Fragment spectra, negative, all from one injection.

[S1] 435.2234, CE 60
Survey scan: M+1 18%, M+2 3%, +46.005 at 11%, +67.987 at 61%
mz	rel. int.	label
59.014	100.0	C2H3O2-
71.014	62.7	C3H3O2-
89.024	52.4	C3H5O3-
101.024	54.7	C4H5O3-
119.036	29.7	C4H7O4-
133.898	27.6
The ion is C20H35O10-. (p = 1.00). RT = 397 s

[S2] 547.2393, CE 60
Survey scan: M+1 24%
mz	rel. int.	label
57.035	10.9	C3H5O-
59.014	100.0	C2H3O2-
68.996	18.7
71.014	36.3	C3H3O2-
73.029	20.2	C3H5O2-
83.014	7.3	C4H3O2-
85.030	14.3	C4H5O2-
89.024	19.6	C3H5O3-
101.024	17.9	C4H5O3-
112.986	9.8
113.025	11.5	C5H5O3-
135.066	15.9	C5H11O4-
161.047	6.4	C6H9O5-
205.124	7.0	C13H17O2-
207.103	9.1	C12H15O3-
223.134	7.3	C13H19O3-
279.109	14.2	C11H19O8-
297.120	31.4	C11H21O9-
The ion is C25H39O13-. (p = 0.99). RT = 397 s

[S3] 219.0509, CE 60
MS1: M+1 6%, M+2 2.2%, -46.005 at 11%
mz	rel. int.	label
67.019	29.6	C4H3O-
70.071	16.5
85.030	20.3	C4H5O2-
93.035	100.0	C6H5O-
167.987	20.9
173.046	33.2	C7H9O5-
191.057	25.8	C7H11O6-
198.860	23.6
219.050	22.8	precursor
The ion is C8H11O7-. (p = 1.00). RT = 397 s

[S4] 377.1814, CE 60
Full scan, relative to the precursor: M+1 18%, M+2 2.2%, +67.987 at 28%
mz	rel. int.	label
59.014	61.9	C2H3O2-
68.996	8.4
71.014	41.6	C3H3O2-
73.029	16.2	C3H5O2-
85.030	16.8	C4H5O2-
89.024	19.3	C3H5O3-
101.024	34.8	C4H5O3-
109.030	10.0	C6H5O2-
119.036	12.4	C4H7O4-
137.024	53.5	C7H5O3-
161.046	21.4	C6H9O5-
182.059	57.8	C9H10O4-•
197.083	30.2	C10H13O4-
331.177	100.0	C16H27O7-
The ion is C17H29O9-. (p = 0.99). RT = 398 s

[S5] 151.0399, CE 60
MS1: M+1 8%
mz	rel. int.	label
54.018	2.0
91.114	1.9
92.027	3.1
93.034	3.6
95.050	5.0	C6H7O-
105.034	5.9	C7H5O-
107.050	5.8	C7H7O-
108.022	5.0
122.037	56.3	C7H6O2-•
123.045	94.3	C7H7O2-
136.017	4.0
151.040	100.0	precursor
The ion is C8H7O3-. (p = 1.00). RT = 398 s

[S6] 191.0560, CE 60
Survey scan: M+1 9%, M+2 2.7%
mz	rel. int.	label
57.034	1.9	C3H5O-
59.014	9.8	C2H3O2- acetate or sugar cross-ring ion
67.019	3.1	C4H3O-
69.035	2.7	C4H5O-
71.014	4.7	C3H3O2-
73.030	2.8	C3H5O2-
81.035	3.9	C5H5O-
83.050	2.8	C5H7O-
85.030	52.0	C4H5O2-
87.009	9.6	C3H3O3-
93.035	20.1	C6H5O-
99.045	1.6	C5H7O2-
102.949	2.0
109.030	4.5	C6H5O2-
111.045	2.7	C6H7O2-
127.040	6.8	C6H7O3-
173.045	2.1	C7H9O5-
191.056	100.0	precursor
Quinic acid, C7H12O6, [M-H]-, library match (level 2). SMILES O=C(O)C1(O)CC(O)C(O)C(O)C1. Compound class: Organic oxygen compounds / Organooxygen compounds. May be an in-source fragment of S3. RT = 399 s

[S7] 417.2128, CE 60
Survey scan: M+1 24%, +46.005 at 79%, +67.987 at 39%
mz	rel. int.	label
55.019	8.3	C3H3O-
59.014	59.3	C2H3O2-
62.955	6.3
71.014	31.7	C3H3O2-
73.029	10.1	C3H5O2-
83.014	6.2	C4H3O2-
85.030	14.0	C4H5O2-
89.025	100.0	C3H5O3-
97.099	6.9
101.025	12.0	C4H5O3-
113.025	8.2	C5H5O3-
156.931	7.1
173.962	7.3
183.104	9.4
251.078	85.9	C9H15O8-
269.141	8.6
272.836	7.5
The ion is C20H33O9-. (p = 0.90). RT = 400 s

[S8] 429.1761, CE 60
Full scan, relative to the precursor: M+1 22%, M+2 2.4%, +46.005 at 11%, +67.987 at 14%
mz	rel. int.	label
59.014	100.0	C2H3O2-
71.014	29.7	C3H3O2-
73.030	6.2	C3H5O2-
78.959	16.7
85.030	7.1	C4H5O2-
89.025	15.8	C3H5O3-
96.970	9.9
101.025	10.6	C4H5O3-
107.050	9.1
113.025	8.5	C5H5O3-
119.035	4.8	C4H7O4-
161.098	5.9
161.134	6.3
185.226	4.7
187.113	12.9
205.124	9.6	C13H17O2-
223.134	43.5
267.126	8.2
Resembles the [M-H]- spectrum of 12:4+3O fatty acyl hexoside (O=C(O)CC1CCC(=O)C1CC=CCCOC1OC(CO)C(O)C(O)C1O, m/z 387.1661); the precursor differs by +C2H2O. Formula C20H30O10, [M-H]-. The link is tentative. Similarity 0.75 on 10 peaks. RT = 402 s

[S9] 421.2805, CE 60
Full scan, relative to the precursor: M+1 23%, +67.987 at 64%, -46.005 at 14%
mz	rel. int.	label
52.083	6.5
57.035	11.5	C3H5O-
68.996	12.7
73.030	12.1	C3H5O2-
83.050	13.4	C5H7O-
97.066	15.3	C6H9O-
229.181	38.5	C13H25O3-
256.310	9.6
259.192	100.0	C14H27O4-
315.140	9.8
375.277	35.8
The ion is C21H41O8-. Class: Prenol lipids. (p = 0.99). RT = 406 s

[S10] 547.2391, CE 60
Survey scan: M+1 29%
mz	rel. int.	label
59.014	100.0	C2H3O2-
68.996	21.1
71.014	17.5	C3H3O2-
73.029	10.6	C3H5O2-
85.030	13.9	C4H5O2-
89.025	10.7	C3H5O3-
93.035	8.1	C6H5O-
100.934	7.8
101.025	15.3	C4H5O3-
112.986	11.4
115.040	10.1	C5H7O3-
161.046	12.2	C6H9O5-
209.119	12.3	C12H17O3-
225.150	12.9	C13H21O3-
227.070	13.0
227.129	32.7	C12H19O4-
529.232	10.7
547.237	11.9	precursor
The ion is C25H39O13-. (p = 0.99). RT = 406 s

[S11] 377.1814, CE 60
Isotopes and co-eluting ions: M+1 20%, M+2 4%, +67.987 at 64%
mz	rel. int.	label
57.035	32.3	C3H5O-
59.014	90.2	C2H3O2-
68.996	24.7
71.014	100.0	C3H3O2-
73.030	35.7	C3H5O2-
83.014	17.0	C4H3O2-
85.029	43.7	C4H5O2-
89.024	28.0	C3H5O3-
101.024	88.4	C4H5O3-
113.024	49.8	C5H5O3-
161.045	70.5	C6H9O5-
165.988	13.0
169.122	15.1
195.827	14.7
245.833	16.7
331.177	59.4	C16H27O7-
358.324	14.3
359.013	14.4
The ion is C17H29O9-. Class: Prenol lipids. (p = 1.00). RT = 407 s

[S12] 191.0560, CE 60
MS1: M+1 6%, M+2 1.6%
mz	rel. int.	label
57.034	1.5	C3H5O-
59.014	8.0	C2H3O2- acetate or sugar cross-ring ion
67.019	2.7	C4H3O-
69.035	3.2	C4H5O-
71.014	5.2	C3H3O2-
73.029	2.0	C3H5O2-
81.035	3.2	C5H5O-
83.050	2.9	C5H7O-
85.030	47.1	C4H5O2-
87.009	8.7	C3H3O3-
93.035	15.6	C6H5O-
99.045	2.6	C5H7O2-
109.030	4.9	C6H5O2-
111.045	2.3	C6H7O2-
127.040	6.5	C6H7O3-
171.030	1.9
173.046	2.4	C7H9O5-
191.056	100.0	precursor
C7H12O6, seen as [M-H]-. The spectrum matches Quinic acid, O=C(O)C1(O)CC(O)C(O)C(O)C1 (MSI level 2). Stereochemistry is not determined. (Organic oxygen compounds / Organooxygen compounds). RT = 408 s

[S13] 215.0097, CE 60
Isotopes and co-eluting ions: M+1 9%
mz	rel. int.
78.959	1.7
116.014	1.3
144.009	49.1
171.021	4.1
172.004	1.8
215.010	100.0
Ion C10H3N2O4-, likely [M-H]- of C10H4N2O4; structure open. (p = 0.99). RT = 409 s.
Chance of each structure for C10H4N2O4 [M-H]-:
- 0.49 pyrrolo[3,4-f]isoindole-1,3,5,7-tetrone, O=c1[nH]c(=O)c2cc3c(=O)[nH]c(=O)c3cc12
- 0.11 pyrrolo[3,4-e]isoindole-1,3,6,8-tetrone, O=c1[nH]c(=O)c2c1ccc1c(=O)[nH]c(=O)c12
- 0.04 3,5-diiminofuro[3,4-f][2]benzofuran-1,7-dione, N=c1oc(=O)c2cc3c(=O)oc(=N)c3cc12
- 0.36 not listed

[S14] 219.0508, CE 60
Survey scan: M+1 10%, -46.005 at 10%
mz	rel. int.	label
50.056	13.5
93.035	100.0	C6H5O-
173.046	46.5	C7H9O5-
196.146	18.9
The ion is C8H11O7-. (p = 0.92). RT = 409 s

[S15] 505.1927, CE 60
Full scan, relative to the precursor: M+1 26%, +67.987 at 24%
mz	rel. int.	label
59.014	40.4	C2H3O2-
71.014	28.5	C3H3O2-
73.030	5.2	C3H5O2-
83.014	2.0
85.030	3.9
89.025	37.2	C3H5O3-
97.030	5.3	C5H5O2-
101.024	8.3	C4H5O3-
113.025	3.3
125.024	7.0	C6H5O3-
131.035	8.9	C5H7O4-
149.045	8.9	C5H9O5-
165.092	100.0	C10H13O2-
191.057	5.1	C7H11O6-
233.066	2.2
293.089	3.7
Ion C22H33O13-, likely [M+HCOO]- of C21H32O11; structure open. (p = 0.98). RT = 409 s.
Chance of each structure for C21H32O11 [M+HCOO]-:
- 0.20 C=C(C)C1CC=C(C(=O)OC2OC(COC3OCC(O)C(O)C3O)C(O)C(O)C2O)CC1
- 0.06 CC1(C)C2CC=C(C(=O)OC3OC(COC4OCC(O)C(O)C4O)C(O)C(O)C3O)C1C2
- 0.05 CC(CCc1ccc(O)cc1)OC1OC(COC2OCC(O)C(O)C2O)C(O)C(O)C1O
- 0.69 not listed

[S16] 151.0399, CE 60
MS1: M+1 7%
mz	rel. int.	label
71.014	2.4
93.035	3.6
95.050	8.4	C6H7O-
105.034	6.0	C7H5O-
107.050	2.4
108.022	8.6
116.840	2.4
122.037	58.1	C7H6O2-•
123.045	100.0	C7H7O2-
151.040	91.3	precursor
The ion is C8H7O3-. (p = 1.00). RT = 410 s

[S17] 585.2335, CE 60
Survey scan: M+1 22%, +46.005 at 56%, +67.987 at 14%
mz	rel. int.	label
59.014	7.6	C2H3O2-
68.996	10.3
93.035	9.4	C6H5O-
112.986	4.3
116.929	6.6
121.030	14.8	C7H5O2-
122.037	24.8	C7H6O2-•
149.025	32.8	C8H5O3-
150.032	100.0	C8H6O3-•
165.056	94.0	C9H9O3-
180.043	6.1
195.067	28.6	C10H11O4-
301.895	3.6
304.831	3.5
359.152	16.5
377.291	6.4
399.362	3.6
539.347	7.3
Ion C31H37O11-, likely [M-H]- of C31H38O11; structure open. (p = 0.95). RT = 412 s.
Chance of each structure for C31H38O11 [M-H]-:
- 0.28 COc1cc(C(O)C(CO)Oc2c(OC)cc(C3Oc4c(OC)cc(CCCO)cc4C3CO)cc2OC)ccc1O
- 0.72 not listed

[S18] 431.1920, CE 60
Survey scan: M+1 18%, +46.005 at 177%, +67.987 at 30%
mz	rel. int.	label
59.014	81.7	C2H3O2-
68.996	6.2
71.014	4.4	C3H3O2-
73.029	5.6	C3H5O2-
78.959	25.9
83.014	5.4	C4H3O2-
96.970	11.9
100.934	6.1
101.024	4.7	C4H5O3-
112.986	5.2
165.129	6.0	C11H17O-
207.140	27.1	C13H19O2-
208.777	4.7
209.119	14.0	C12H17O3-
225.150	4.9	C13H21O3-
251.131	8.4
269.140	100.0	C14H21O5-
351.900	4.6
Ion C20H31O10-, likely [M-H]- of C20H32O10; structure open. (p = 0.95). RT = 412 s

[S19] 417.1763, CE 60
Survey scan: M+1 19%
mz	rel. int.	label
59.014	42.3	C2H3O2-
68.996	8.6
71.014	37.8	C3H3O2-
85.066	14.5	C5H9O-
89.025	100.0	C3H5O3-
101.024	11.8	C4H5O3-
112.986	8.3
165.093	9.4	C10H13O2-
183.103	23.5	C10H15O3-
188.192	7.8
209.119	13.4	C12H17O3-
225.113	9.1	C12H17O4-
233.068	8.3
251.077	76.8	C9H15O8-
270.082	8.6
340.272	7.5
386.374	8.2
417.177	18.4	precursor
The ion is C19H29O10-. (p = 1.00). RT = 414 s

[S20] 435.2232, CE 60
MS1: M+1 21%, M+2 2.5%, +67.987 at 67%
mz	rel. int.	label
51.013	24.0
59.014	55.8	C2H3O2-
71.014	100.0	C3H3O2-
73.030	37.4	C3H5O2-
85.030	36.2	C4H5O2-
101.025	89.3	C4H5O3-
161.046	68.8	C6H9O5-
222.007	37.3
389.216	62.0
The ion is C20H35O10-. Class: Prenol lipids. (p = 0.99). RT = 414 s

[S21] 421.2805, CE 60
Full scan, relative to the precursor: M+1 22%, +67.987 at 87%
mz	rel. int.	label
52.015	15.5
89.024	16.3	C3H5O3-
97.066	19.5	C6H9O-
180.006	19.1
259.192	86.4	C14H27O4-
375.274	100.0	C20H39O6-
The ion is C21H41O8-. Class: Prenol lipids. (p = 0.99). RT = 415 s

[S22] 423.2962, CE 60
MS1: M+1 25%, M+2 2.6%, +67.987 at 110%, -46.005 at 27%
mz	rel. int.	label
57.035	12.2	C3H5O-
67.955	2.1
71.050	2.5
73.030	3.1
83.071	2.5
86.950	2.1
87.045	3.7
97.066	7.6	C6H9O-
123.082	3.3
145.087	6.9	C7H13O3-
187.134	9.8	C10H19O3-
199.998	3.3
317.234	3.5
322.373	3.0
369.358	3.7
377.291	100.0	C20H41O6-
The ion is C21H43O8-. (p = 1.00). RT = 415 s

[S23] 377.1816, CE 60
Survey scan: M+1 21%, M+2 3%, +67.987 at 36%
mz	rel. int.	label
57.035	57.5	C3H5O-
59.014	100.0	C2H3O2-
68.996	30.3
71.014	85.8	C3H3O2-
83.014	27.7	C4H3O2-
85.029	49.5	C4H5O2-
101.024	64.6	C4H5O3-
112.953	24.9
113.025	41.5	C5H5O3-
161.046	81.6	C6H9O5-
187.135	32.4	C10H19O3-
331.178	52.0
The ion is C17H29O9-. Class: Prenol lipids. (p = 1.00). RT = 416 s

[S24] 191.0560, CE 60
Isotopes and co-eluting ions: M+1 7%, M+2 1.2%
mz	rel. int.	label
57.034	2.6	C3H5O-
59.014	10.9	C2H3O2- acetate or sugar cross-ring ion
67.019	3.2	C4H3O-
69.035	3.4	C4H5O-
71.014	4.8	C3H3O2-
73.030	4.2	C3H5O2-
81.035	4.5	C5H5O-
83.050	3.1	C5H7O-
85.030	59.0	C4H5O2-
87.009	11.4	C3H3O3-
93.035	20.3	C6H5O-
99.045	2.6	C5H7O2-
102.949	2.1
109.030	5.9	C6H5O2-
111.045	2.8	C6H7O2-
127.040	6.9	C6H7O3-
173.046	2.5	C7H9O5-
191.056	100.0	precursor
Neutral formula C7H12O6 ([M-H]-); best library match Quinic acid, SMILES O=C(O)C1(O)CC(O)C(O)C(O)C1. Class: Organic oxygen compounds / Organooxygen compounds. RT = 417 s

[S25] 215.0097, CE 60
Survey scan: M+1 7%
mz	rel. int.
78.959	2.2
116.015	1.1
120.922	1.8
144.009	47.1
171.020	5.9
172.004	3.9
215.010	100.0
Ion C10H3N2O4-, likely [M-H]- of C10H4N2O4; structure open. (p = 0.99). RT = 418 s.
Chance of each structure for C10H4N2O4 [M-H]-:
- 0.49 pyrrolo[3,4-f]isoindole-1,3,5,7-tetrone, O=c1[nH]c(=O)c2cc3c(=O)[nH]c(=O)c3cc12
- 0.11 pyrrolo[3,4-e]isoindole-1,3,6,8-tetrone, O=c1[nH]c(=O)c2c1ccc1c(=O)[nH]c(=O)c12
- 0.04 3,5-diiminofuro[3,4-f][2]benzofuran-1,7-dione, N=c1oc(=O)c2cc3c(=O)oc(=N)c3cc12
- 0.36 not listed

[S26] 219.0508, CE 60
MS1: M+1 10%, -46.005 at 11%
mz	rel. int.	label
67.019	22.2	C4H3O-
85.030	15.2	C4H5O2-
90.978	14.0
93.035	100.0	C6H5O-
173.046	56.1	C7H9O5-
190.772	15.9
193.190	16.6
219.050	17.3	precursor
The ion is C8H11O7-. (p = 1.00). RT = 418 s

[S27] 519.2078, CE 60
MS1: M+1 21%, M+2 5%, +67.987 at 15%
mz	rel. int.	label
59.014	83.7	C2H3O2-
68.996	21.1
71.014	35.0	C3H3O2-
73.029	10.6	C3H5O2-
85.029	12.3	C4H5O2-
89.024	19.1	C3H5O3-
101.024	21.9	C4H5O3-
113.025	9.6	C5H5O3-
119.035	7.7	C4H7O4-
151.113	4.9	C10H15O-
161.046	8.4	C6H9O5-
163.062	18.9	C6H11O5-
165.092	100.0	C10H13O2-
179.056	9.2	C6H11O6-
179.108	26.1	C11H15O2-
207.103	13.3	C12H15O3-
207.140	5.1	C13H19O2-
325.114	40.5	C12H21O10-
Ion C23H35O13-, likely [M+HCOO]- of C22H34O11; structure open. (p = 0.99). RT = 418 s

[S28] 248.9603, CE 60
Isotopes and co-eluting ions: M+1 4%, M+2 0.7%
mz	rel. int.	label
58.992	5.2
60.987	22.6
68.996	100.0	CF3-
112.986	57.8	C2F3O2-
154.974	28.7	C2F4NaO2-
The ion is C4F6NaO4-. Another ion of the same compound would help confirm this. (p = 0.96). RT = 419 s

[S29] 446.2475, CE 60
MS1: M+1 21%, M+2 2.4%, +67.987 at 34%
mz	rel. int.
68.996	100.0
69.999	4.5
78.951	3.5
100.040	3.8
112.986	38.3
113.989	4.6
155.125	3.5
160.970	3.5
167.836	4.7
No confident match or formula. RT = 419 s

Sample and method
Organism: Quercus ilex
Instrument: Thermo Q Exactive Orbitrap
Time: day 12
Method: negative mode
Material: leaf
Treatment: control (watered, not inoculated)
Sample: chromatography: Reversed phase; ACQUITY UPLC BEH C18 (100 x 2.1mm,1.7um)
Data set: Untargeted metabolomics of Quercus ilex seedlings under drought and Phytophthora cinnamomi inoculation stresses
